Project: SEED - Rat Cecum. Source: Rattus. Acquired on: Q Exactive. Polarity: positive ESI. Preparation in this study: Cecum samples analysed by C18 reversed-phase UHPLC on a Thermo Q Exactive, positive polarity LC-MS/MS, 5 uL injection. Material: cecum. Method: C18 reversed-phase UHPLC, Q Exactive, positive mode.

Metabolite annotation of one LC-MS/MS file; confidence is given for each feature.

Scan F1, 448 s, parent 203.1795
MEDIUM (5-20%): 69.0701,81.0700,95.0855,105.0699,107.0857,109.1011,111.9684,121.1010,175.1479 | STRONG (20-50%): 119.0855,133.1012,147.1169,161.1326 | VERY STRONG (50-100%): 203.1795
Ion formula C15H23+; adduct and structure open.
Fragment ions: 203.1795 C15H23+ precursor; 175.1479 C13H19+ loss of C2H4; 161.1326 C12H17+ loss of C3H6; 147.1169 C11H15+ loss of C4H8; 133.1012 C10H13+ loss of C5H10; 121.1010 C9H13+ loss of C6H10; 119.0855 C9H11+ loss of C6H12; 109.1011 C8H13+ loss of C7H10; 107.0857 C8H11+ loss of C7H12; 105.0699 C8H9+ loss of C7H14; 95.0855 C7H11+; 81.0700 C6H9+; 69.0701 C5H9+

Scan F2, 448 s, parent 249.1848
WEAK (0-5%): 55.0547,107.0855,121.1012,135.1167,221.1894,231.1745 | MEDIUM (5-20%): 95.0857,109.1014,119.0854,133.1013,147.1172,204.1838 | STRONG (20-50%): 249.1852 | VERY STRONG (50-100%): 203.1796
Ion formula C16H25O2+; adduct and structure open.
Fragment ions: 249.1852 C16H25O2+ precursor; 221.1894 C15H25O+ loss of CO; 203.1796 C15H23+ loss of CH2O2; 147.1172 C11H15+; 135.1167 C10H15+; 133.1013 C10H13+; 119.0854 C9H11+; 109.1014 C8H13+; 95.0857 C7H11+; 55.0547 C4H7+

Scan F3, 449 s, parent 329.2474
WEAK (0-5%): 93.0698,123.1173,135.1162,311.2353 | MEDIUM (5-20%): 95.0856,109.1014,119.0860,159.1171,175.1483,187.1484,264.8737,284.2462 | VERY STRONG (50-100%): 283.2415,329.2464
Ion formula C22H33O2+; adduct and structure open.
Fragment ions: 329.2464 C22H33O2+ precursor; 283.2415 C21H31+ loss of CH2O2; 187.1484 C14H19+; 175.1483 C13H19+; 159.1171 C12H15+; 135.1162 C10H15+; 123.1173 C9H15+; 119.0860 C9H11+; 109.1014 C8H13+; 95.0856 C7H11+; 93.0698 C7H9+

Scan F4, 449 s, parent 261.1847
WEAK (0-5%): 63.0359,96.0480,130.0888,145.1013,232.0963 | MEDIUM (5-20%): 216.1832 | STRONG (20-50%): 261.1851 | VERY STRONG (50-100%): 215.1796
Ion formula C17H25O2+; adduct and structure open.
Fragment ions: 261.1851 C17H25O2+ precursor; 215.1796 C16H23+ loss of CH2O2

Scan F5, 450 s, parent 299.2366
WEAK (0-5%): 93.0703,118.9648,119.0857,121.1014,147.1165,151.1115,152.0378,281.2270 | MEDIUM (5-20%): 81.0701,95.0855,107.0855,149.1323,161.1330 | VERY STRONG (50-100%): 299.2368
Ion formula C21H31O+; adduct and structure open. Likely class: Steroids and steroid derivatives.
Fragment ions: 299.2368 C21H31O+ precursor; 281.2270 C21H29+ loss of H2O; 161.1330 C12H17+; 151.1115 C10H15O+; 149.1323 C11H17+; 147.1165 C11H15+; 121.1014 C9H13+; 119.0857 C9H11+; 107.0855 C8H11+; 95.0855 C7H11+; 93.0703 C7H9+; 81.0701 C6H9+
Possible structures (probability): CC(=O)C1CCC2C3C=CC4=CCCCC4(C)C3CCC12C as [M+H]+: 0.10; 5beta-pregnan-3,20-dione, CC(=O)C1CCC2C3CCC4CC(=O)CCC4(C)C3CCC12C as [M+H-H2O]+: 0.05; C=C1CCCCC1=CC=C1CCCC2(C)C(C(C)=O)CCC12 as [M+H]+: 0.04; other: 0.81

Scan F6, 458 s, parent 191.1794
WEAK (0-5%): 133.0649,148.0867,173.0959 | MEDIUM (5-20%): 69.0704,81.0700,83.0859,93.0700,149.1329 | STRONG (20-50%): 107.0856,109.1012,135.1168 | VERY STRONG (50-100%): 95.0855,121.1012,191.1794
Ion formula C14H23+; adduct and structure open.
Fragment ions: 191.1794 C14H23+ precursor; 149.1329 C11H17+ loss of C3H6; 135.1168 C10H15+ loss of C4H8; 121.1012 C9H13+ loss of C5H10; 109.1012 C8H13+ loss of C6H10; 107.0856 C8H11+ loss of C6H12; 95.0855 C7H11+ loss of C7H12; 93.0700 C7H9+ loss of C7H14; 83.0859 C6H11+; 81.0700 C6H9+; 69.0704 C5H9+

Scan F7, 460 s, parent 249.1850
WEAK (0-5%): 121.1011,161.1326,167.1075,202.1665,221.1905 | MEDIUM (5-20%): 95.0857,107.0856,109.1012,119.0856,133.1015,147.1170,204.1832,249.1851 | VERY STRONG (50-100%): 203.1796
Ion C16H25O2+, likely [M+H]+ of C16H24O2; structure open.
Fragment ions: 249.1851 C16H25O2+ precursor; 221.1905 C15H25O+ loss of CO; 203.1796 C15H23+ loss of CH2O2; 161.1326 C12H17+ loss of C4H8O2; 147.1170 C11H15+; 133.1015 C10H13+; 121.1011 C9H13+; 119.0856 C9H11+; 109.1012 C8H13+; 107.0856 C8H11+; 95.0857 C7H11+

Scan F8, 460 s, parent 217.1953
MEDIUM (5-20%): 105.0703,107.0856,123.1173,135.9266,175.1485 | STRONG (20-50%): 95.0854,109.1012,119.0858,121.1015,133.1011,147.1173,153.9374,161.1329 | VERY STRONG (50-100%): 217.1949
Ion formula C16H25+; adduct and structure open.
Fragment ions: 217.1949 C16H25+ precursor; 175.1485 C13H19+ loss of C3H6; 161.1329 C12H17+ loss of C4H8; 147.1173 C11H15+ loss of C5H10; 133.1011 C10H13+ loss of C6H12; 123.1173 C9H15+ loss of C7H10; 121.1015 C9H13+ loss of C7H12; 119.0858 C9H11+ loss of C7H14; 109.1012 C8H13+; 107.0856 C8H11+; 105.0703 C8H9+; 95.0854 C7H11+

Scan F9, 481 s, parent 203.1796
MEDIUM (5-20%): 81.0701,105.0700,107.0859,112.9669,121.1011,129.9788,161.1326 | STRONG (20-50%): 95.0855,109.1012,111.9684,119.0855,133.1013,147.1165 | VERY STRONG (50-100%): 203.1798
Ion formula C15H23+; adduct and structure open.
Fragment ions: 203.1798 C15H23+ precursor; 161.1326 C12H17+ loss of C3H6; 147.1165 C11H15+ loss of C4H8; 133.1013 C10H13+ loss of C5H10; 121.1011 C9H13+ loss of C6H10; 119.0855 C9H11+ loss of C6H12; 109.1012 C8H13+ loss of C7H10; 107.0859 C8H11+ loss of C7H12; 105.0700 C8H9+ loss of C7H14; 95.0855 C7H11+; 81.0701 C6H9+

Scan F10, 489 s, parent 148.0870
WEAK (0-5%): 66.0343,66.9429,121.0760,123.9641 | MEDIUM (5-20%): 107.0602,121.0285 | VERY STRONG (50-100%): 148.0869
Ion formula C8H10N3+; adduct and structure open.
Fragment ions: 148.0869 C8H10N3+ precursor; 121.0760 C7H9N2+ loss of HCN; 107.0602 C6H7N2+ loss of C2H3N; 66.0343 C4H4N+ loss of C4H6N2

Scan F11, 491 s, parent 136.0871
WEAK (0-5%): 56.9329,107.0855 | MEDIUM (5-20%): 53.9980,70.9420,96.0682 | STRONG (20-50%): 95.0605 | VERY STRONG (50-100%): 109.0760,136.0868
Ion formula C7H10N3+; adduct and structure open.
Fragment ions: 136.0868 C7H10N3+ precursor; 109.0760 C6H9N2+ loss of HCN; 95.0605 C5H7N2+ loss of C2H3N

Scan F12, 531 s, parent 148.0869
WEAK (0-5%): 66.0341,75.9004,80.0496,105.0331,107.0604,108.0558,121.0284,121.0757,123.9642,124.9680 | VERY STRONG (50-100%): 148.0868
Ion formula C8H10N3+; adduct and structure open.
Fragment ions: 148.0868 C8H10N3+ precursor; 121.0757 C7H9N2+ loss of HCN; 108.0558 C5H6N3+ loss of C3H4; 107.0604 C6H7N2+ loss of C2H3N; 105.0331 C5H3N3+•; 80.0496 C5H6N+ loss of C3H4N2; 66.0341 C4H4N+ loss of C4H6N2

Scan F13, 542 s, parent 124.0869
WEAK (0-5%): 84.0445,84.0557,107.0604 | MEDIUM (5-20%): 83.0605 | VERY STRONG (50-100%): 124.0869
Ion formula C6H10N3+; adduct and structure open.
Fragment ions: 124.0869 C6H10N3+ precursor; 107.0604 C6H7N2+ loss of NH3; 84.0557 C3H6N3+ loss of C3H4; 83.0605 C4H7N2+ loss of C2H3N

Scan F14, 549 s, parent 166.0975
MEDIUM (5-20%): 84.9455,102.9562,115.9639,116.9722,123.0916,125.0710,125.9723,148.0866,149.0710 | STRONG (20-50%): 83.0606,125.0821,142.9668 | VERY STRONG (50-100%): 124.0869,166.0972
Ion C8H12N3O+, likely [M+H]+ of C8H11N3O; structure open.
Fragment ions: 166.0972 C8H12N3O+ precursor; 149.0710 C8H9N2O+ loss of NH3; 148.0866 C8H10N3+ loss of H2O; 125.0710 C6H9N2O+ loss of C2H3N; 124.0869 C6H10N3+ loss of C2H2O; 123.0916 C7H11N2+ loss of HNCO; 83.0606 C4H7N2+ loss of C4H5NO

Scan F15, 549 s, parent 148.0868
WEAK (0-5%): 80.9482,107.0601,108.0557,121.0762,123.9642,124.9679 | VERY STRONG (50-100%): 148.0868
Ion formula C8H10N3+; adduct and structure open.
Fragment ions: 148.0868 C8H10N3+ precursor; 121.0762 C7H9N2+ loss of HCN; 108.0557 C5H6N3+ loss of C3H4; 107.0601 C6H7N2+ loss of C2H3N

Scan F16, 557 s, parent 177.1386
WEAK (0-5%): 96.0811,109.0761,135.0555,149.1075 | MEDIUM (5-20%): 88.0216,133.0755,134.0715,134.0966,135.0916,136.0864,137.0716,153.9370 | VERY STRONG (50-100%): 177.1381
Ion C11H17N2+, likely [M+H]+ of C11H16N2; structure open.
Fragment ions: 177.1381 C11H17N2+ precursor; 149.1075 C9H13N2+ loss of C2H4; 135.0916 C8H11N2+ loss of C3H6; 134.0966 C9H12N+ loss of C2H5N; 133.0755 C8H9N2+ loss of C3H8; 109.0761 C6H9N2+ loss of C5H8; 96.0811 C6H10N+ loss of C5H7N
Possible structures for C11H16N2 [M+H]+ (probability): 1-(3-Methylphenyl)piperazine, Cc1cccc(N2CCNCC2)c1: 0.13; CC1CC=CC(C2=CCN(C)C2)=N1: 0.07; CC12CCC(c3cn[nH]c31)C2(C)C: 0.03; other: 0.77

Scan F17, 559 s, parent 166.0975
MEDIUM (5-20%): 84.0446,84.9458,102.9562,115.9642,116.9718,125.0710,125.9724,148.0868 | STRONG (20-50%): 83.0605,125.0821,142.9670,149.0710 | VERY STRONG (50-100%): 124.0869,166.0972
Ion C8H12N3O+, likely [M+H]+ of C8H11N3O; structure open.
Fragment ions: 166.0972 C8H12N3O+ precursor; 149.0710 C8H9N2O+ loss of NH3; 148.0868 C8H10N3+ loss of H2O; 125.0710 C6H9N2O+ loss of C2H3N; 124.0869 C6H10N3+ loss of C2H2O; 84.0446 C4H6NO+ loss of C4H6N2; 83.0605 C4H7N2+ loss of C4H5NO

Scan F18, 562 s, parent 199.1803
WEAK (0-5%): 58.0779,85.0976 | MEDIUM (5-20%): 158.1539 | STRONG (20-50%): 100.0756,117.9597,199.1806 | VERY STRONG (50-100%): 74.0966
Ion C11H23N2O+, likely [M+H]+ of C11H22N2O; structure open. Likely class: Organic carbonic acids and derivatives.
Fragment ions: 199.1806 C11H23N2O+ precursor; 158.1539 C9H20NO+ loss of C2H3N; 100.0756 C5H10NO+ loss of C6H13N; 74.0966 C4H12N+
Possible structures for C11H22N2O [M+H]+ (probability): 3-cyclohexyl-1,1-diethylurea, CCN(CC)C(=O)NC1CCCCC1: 0.35; other: 0.65

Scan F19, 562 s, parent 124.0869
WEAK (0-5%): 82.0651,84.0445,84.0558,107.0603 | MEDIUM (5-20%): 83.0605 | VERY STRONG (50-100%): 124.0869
Ion formula C6H10N3+; adduct and structure open. Likely class: Diazines.
Fragment ions: 124.0869 C6H10N3+ precursor; 107.0603 C6H7N2+ loss of NH3; 84.0558 C3H6N3+ loss of C3H4; 83.0605 C4H7N2+ loss of C2H3N; 82.0651 C5H8N+ loss of CH2N2

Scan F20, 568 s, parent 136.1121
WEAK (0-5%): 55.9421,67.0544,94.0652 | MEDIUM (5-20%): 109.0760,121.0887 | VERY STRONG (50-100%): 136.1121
Ion formula C9H14N+; adduct and structure open.
Fragment ions: 136.1121 C9H14N+ precursor; 121.0887 C8H11N+•; 94.0652 C6H8N+ loss of C3H6; 67.0544 C5H7+ loss of C4H7N

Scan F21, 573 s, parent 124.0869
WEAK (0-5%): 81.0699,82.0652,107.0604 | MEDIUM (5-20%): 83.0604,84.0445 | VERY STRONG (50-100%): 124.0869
Ion formula C6H10N3+; adduct and structure open. Likely class: Diazines.
Fragment ions: 124.0869 C6H10N3+ precursor; 107.0604 C6H7N2+ loss of NH3; 83.0604 C4H7N2+ loss of C2H3N; 82.0652 C5H8N+ loss of CH2N2
